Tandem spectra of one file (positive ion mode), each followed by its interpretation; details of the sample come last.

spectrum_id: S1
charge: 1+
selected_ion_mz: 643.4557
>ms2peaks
81.0704 <999> [C6H9+]
67.0550 <711> [C5H7+]
91.0547 <632> [C7H7+]
93.0703 <619> [C7H9+]
105.0702 <598> [C8H9+]
79.0548 <586> [C6H7+]
119.0856 <561> [C9H11+]
95.0859 <487> [C7H11+]
133.1011 <406> [C10H13+]
275.2000 <402> [C18H27O2+]
107.0857 <384> [C8H11+]
147.1166 <377> [C11H15+]
333.2420 <326> [C21H33O3+]
259.2057 <321> [C18H27O+]
131.0856 <316> [C10H11+]
55.0550 <298> [C4H7+]
145.1010 <295> [C11H13+]
69.0706 <294> [C5H9+]
625.4456 <284> [C39H61O6+]
121.1013 <281> [C9H13+]
161.1324 <224> [C12H17+]
109.1014 <220> [C8H13+]
-> Ion formula C39H63O7+; adduct and structure open. CE 27.5.

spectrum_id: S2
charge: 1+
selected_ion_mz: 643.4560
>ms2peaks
81.0704 <999> [C6H9+]
91.0547 <642> [C7H7+]
105.0701 <626> [C8H9+]
67.0549 <575> [C5H7+]
119.0856 <538> [C9H11+]
79.0548 <536> [C6H7+]
93.0703 <527> [C7H9+]
333.2420 <454> [C21H33O3+]
259.2051 <435> [C18H27O+]
147.1166 <430> [C11H15+]
95.0859 <423> [C7H11+]
133.1010 <378> [C10H13+]
107.0857 <334> [C8H11+]
107.0493 <332> [C7H7O+]
275.2005 <317> [C18H27O2+]
131.0854 <288> [C10H11+]
69.0706 <282> [C5H9+]
121.1012 <273> [C9H13+]
145.1010 <251> [C11H13+]
161.1324 <230> [C12H17+]
55.0550 <220> [C4H7+]
241.1948 <218> [C18H25+]
-> Ion formula C39H63O7+; adduct and structure open. CE 27.5.

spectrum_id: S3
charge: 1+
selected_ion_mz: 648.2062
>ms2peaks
648.2064 <999> [C34H34NO12+ precursor]
478.1492 <582> [C26H24NO8+]
309.0750 <503> [C18H13O5+]
123.0440 <499> [C7H7O2+]
326.1016 <436> [C18H16NO5+]
358.1276 <426> [C19H20NO6+]
163.0387 <347> [C9H7O3+]
135.0440 <272> [C8H7O2+]
316.1178 <251> [C17H18NO5+]
191.0700 <231> [C11H11O3+]
360.1434 <231> [C19H22NO6+]
308.0916 <230> [C18H14NO4+]
179.0702 <223> [C10H11O3+]
139.0388 <198> [C7H7O3+]
70.0658 <190> [C4H8N+]
151.0388 <153> [C8H7O3+]
299.0907 <144> [C17H15O5+]
281.0797 <137> [C17H13O4+]
208.0965 <130> [C11H14NO3+]
147.0435 <110> [C9H7O2+]
95.0495 <106> [C6H7O+]
297.0753 <104> [C17H13O5+]
-> C34H34NO12+; most likely C34H33NO12 as [M+H]+. No structure assigned. CE 27.5.

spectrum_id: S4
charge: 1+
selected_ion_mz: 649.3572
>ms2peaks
79.0548 <999> [C6H7+]
91.0547 <901> [C7H7+]
93.0703 <833> [C7H9+]
67.0549 <669> [C5H7+]
81.0704 <599> [C6H9+]
105.0701 <597> [C8H9+]
281.1744 <564> [C16H25O4+]
487.3040 <434> [C29H43O6+]
147.1166 <414> [C11H15+]
81.0341 <405> [C5H5O+]
207.1376 <385> [C13H19O2+]
171.1166 <384> [C13H15+]
95.0496 <373> [C6H7O+]
119.0857 <354> [C9H11+]
95.0859 <352> [C7H11+]
129.0698 <349> [C10H9+]
107.0857 <270> [C8H11+]
117.0700 <245> [C9H9+]
55.0550 <233> [C4H7+]
83.0496 <228> [C5H7O+]
131.0854 <225> [C10H11+]
287.1637 <220> [C18H23O3+]
-> Ion formula C35H53O11+; adduct and structure open. CE 27.5.

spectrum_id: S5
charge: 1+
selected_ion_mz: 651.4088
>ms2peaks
67.0549 <999> [C5H7+]
81.0340 <689> [C5H5O+]
81.0704 <575> [C6H9+]
109.1013 <528> [C8H13+]
95.0859 <430> [C7H11+]
93.0703 <372> [C7H9+]
79.0548 <368> [C6H7+]
55.0550 <358> [C4H7+]
83.0496 <299> [C5H7O+]
91.0545 <277> [C7H7+]
107.0857 <274> [C8H11+]
69.0342 <261> [C4H5O+]
97.0288 <249> [C5H5O2+]
97.1015 <241> [C7H13+]
105.0702 <234> [C8H9+]
229.1429 <232> [C12H21O4+]
119.0857 <217> [C9H11+]
69.0705 <208> [C5H9+]
83.0861 <200> [C6H11+]
227.1271 <198> [C12H19O4+]
189.1120 <186> [C9H17O4+]
633.3976 <180> [C36H57O9+]
-> Ion formula C36H59O10+; adduct and structure open. CE 27.5.

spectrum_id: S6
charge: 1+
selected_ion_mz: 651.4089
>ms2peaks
67.0549 <999> [C5H7+]
81.0340 <611> [C5H5O+]
81.0704 <604> [C6H9+]
109.1013 <546> [C8H13+]
95.0859 <455> [C7H11+]
93.0703 <367> [C7H9+]
55.0550 <336> [C4H7+]
91.0546 <296> [C7H7+]
79.0548 <291> [C6H7+]
69.0342 <273> [C4H5O+]
83.0496 <266> [C5H7O+]
107.0857 <252> [C8H11+]
105.0701 <232> [C8H9+]
97.0287 <211> [C5H5O2+]
229.1428 <187> [C12H21O4+]
227.1268 <186> [C12H19O4+]
119.0856 <181> [C9H11+]
69.0705 <180> [C5H9+]
97.1015 <173> [C7H13+]
633.3983 <169> [C36H57O9+]
173.1172 <164> [C9H17O3+]
129.0546 <163> [C6H9O3+]
-> Ion formula C36H59O10+; adduct and structure open. CE 27.5.

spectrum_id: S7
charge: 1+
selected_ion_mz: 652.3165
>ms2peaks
333.2054 <999> [C20H29O4+]
351.2159 <867> [C20H31O5+]
85.0289 <535> [C4H5O2+]
315.1950 <490> [C20H27O3+]
109.1014 <471> [C8H13+]
69.0342 <447> [C4H5O+]
293.1743 <391> [C17H25O4+]
127.0390 <327> [C6H7O3+]
81.0704 <313> [C6H9+]
107.0857 <299> [C8H11+]
97.0288 <274> [C5H5O2+]
95.0859 <257> [C7H11+]
81.0340 <252> [C5H5O+]
119.0855 <234> [C9H11+]
369.2268 <216> [C20H33O6+]
87.0081 <215> [C3H3O3+]
69.0706 <211> [C5H9+]
105.0701 <210> [C8H9+]
135.0804 <206> [C9H11O+]
123.0805 <204> [C8H11O+]
137.0958 <204> [C9H13O+]
67.0549 <202> [C5H7+]
-> C29H50NO15+; most likely C29H46O15 as [M+NH4]+. No structure assigned. CE 27.5.

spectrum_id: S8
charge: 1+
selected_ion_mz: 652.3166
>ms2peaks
167.1066 <999> [C10H15O2+]
121.1013 <829> [C9H13+]
351.2161 <774> [C20H31O5+]
125.0962 <550> [C8H13O+]
333.2054 <431> [C20H29O4+]
109.1014 <417> [C8H13+]
107.0857 <405> [C8H11+]
85.0289 <400> [C4H5O2+]
81.0704 <398> [C6H9+]
93.0703 <328> [C7H9+]
139.1116 <310> [C9H15O+]
69.0342 <309> [C4H5O+]
149.0960 <308> [C10H13O+]
315.1951 <307> [C20H27O3+]
95.0859 <296> [C7H11+]
123.1169 <258> [C9H15+]
127.0389 <239> [C6H7O3+]
131.0855 <234> [C10H11+]
97.0288 <226> [C5H5O2+]
109.0286 <214> [C6H5O2+]
81.0340 <202> [C5H5O+]
181.1218 <186> [C11H17O2+]
-> C29H50NO15+; most likely C29H46O15 as [M+NH4]+. No structure assigned. CE 27.5.

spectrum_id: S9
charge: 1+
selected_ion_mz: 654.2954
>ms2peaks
209.1534 <999> [C13H21O2+]
175.1479 <668> [C13H19+]
133.1011 <623> [C10H13+]
191.1427 <608> [C13H19O+]
95.0495 <489> [C6H7O+]
173.1322 <460> [C13H17+]
85.0288 <454> [C4H5O2+]
109.1013 <440> [C8H13+]
227.1636 <379> [C13H23O3+]
127.0389 <317> [C6H7O3+]
119.0856 <301> [C9H11+]
109.0650 <295> [C7H9O+]
107.0857 <282> [C8H11+]
105.0703 <238> [C8H9+]
81.0704 <237> [C6H9+]
121.1012 <235> [C9H13+]
153.0907 <223> [C9H13O2+]
69.0341 <221> [C4H5O+]
105.0184 <207> [C3H5O4+]
97.0287 <204> [C5H5O2+]
83.0497 <203> [C5H7O+]
149.1320 <198> [C11H17+]
-> C28H48NO16+; most likely C28H44O16 as [M+NH4]+. No structure assigned. CE 27.5.

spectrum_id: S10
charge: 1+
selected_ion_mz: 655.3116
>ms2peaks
655.3113 <999> [C37H43N4O7+ precursor]
549.2489 <188> [C33H33N4O4+]
521.2556 <106>
609.2694 <106> [C35H37N4O6+]
595.2929 <88>
435.2177 <87>
462.2039 <51>
434.2109 <48> [C30H28NO2+]
407.2257 <45> [C29H29NO+•]
433.2049 <44> [C30H27NO2+•]
463.2114 <37>
563.2654 <30> [C34H35N4O4+]
581.2764 <30> [C34H37N4O5+]
419.1794 <24> [C21H27N2O7+]
449.1903 <23> [C34H25O+]
67.0549 <22> [C5H7+]
81.0705 <22> [C6H9+]
447.2205 <22> [C31H29NO2+•]
91.0547 <19> [C7H7+]
105.0702 <19> [C8H9+]
461.1970 <19>
79.0547 <18> [C6H7+]
-> C37H43N4O7+; most likely C37H42N4O7 as [M+H]+. No structure assigned. Likely class: Tetrapyrroles and derivatives. CE 27.5.

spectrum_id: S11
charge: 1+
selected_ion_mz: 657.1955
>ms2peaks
505.1488 <999> [C28H25O9+]
379.1171 <725> [C22H19O6+]
139.0388 <367> [C7H7O3+]
123.0441 <306> [C7H7O2+]
283.0597 <223> [C16H11O5+]
311.0544 <200> [C17H11O6+]
339.1227 <155> [C20H19O5+]
271.0599 <135> [C15H11O5+]
163.0390 <125> [C9H7O3+]
351.1230 <124> [C21H19O5+]
227.0697 <103> [C14H11O3+]
487.1376 <102> [C28H23O8+]
255.0643 <100> [C15H11O4+]
367.1173 <97> [C21H19O6+]
179.0337 <90> [C9H7O4+]
147.0439 <89> [C9H7O2+]
639.1863 <88> [C36H31O11+]
657.1870 <87>
531.1633 <79> [C30H27O9+]
81.0705 <73> [C6H9+]
337.1064 <73> [C20H17O5+]
519.1628 <68> [C29H27O9+]
-> C36H33O12+; most likely C36H32O12 as [M+H]+. No structure assigned. CE 27.5.

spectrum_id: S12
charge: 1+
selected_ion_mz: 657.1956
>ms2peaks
505.1488 <999> [C28H25O9+]
379.1171 <706> [C22H19O6+]
139.0388 <304> [C7H7O3+]
123.0441 <284> [C7H7O2+]
283.0603 <209> [C16H11O5+]
311.0549 <194> [C17H11O6+]
339.1226 <127> [C20H19O5+]
351.1225 <109> [C21H19O5+]
487.1374 <109> [C28H23O8+]
367.1175 <106> [C21H19O6+]
179.0338 <104> [C9H7O4+]
271.0596 <100> [C15H11O5+]
147.0440 <98> [C9H7O2+]
163.0388 <98> [C9H7O3+]
639.1854 <91> [C36H31O11+]
255.0652 <87> [C15H11O4+]
227.0694 <80> [C14H11O3+]
531.1632 <78> [C30H27O9+]
337.1065 <76> [C20H17O5+]
325.1070 <74> [C19H17O5+]
81.0705 <69> [C6H9+]
295.0605 <69> [C17H11O5+]
-> C36H33O12+; most likely C36H32O12 as [M+H]+. No structure assigned. CE 27.5.

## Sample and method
Source given for the study: Dioscorea bulbifera
Instrument: Q Exactive
Dataset: Reference metabolome of Dioscorea bulbifera, several tissues, redundant spectra removed
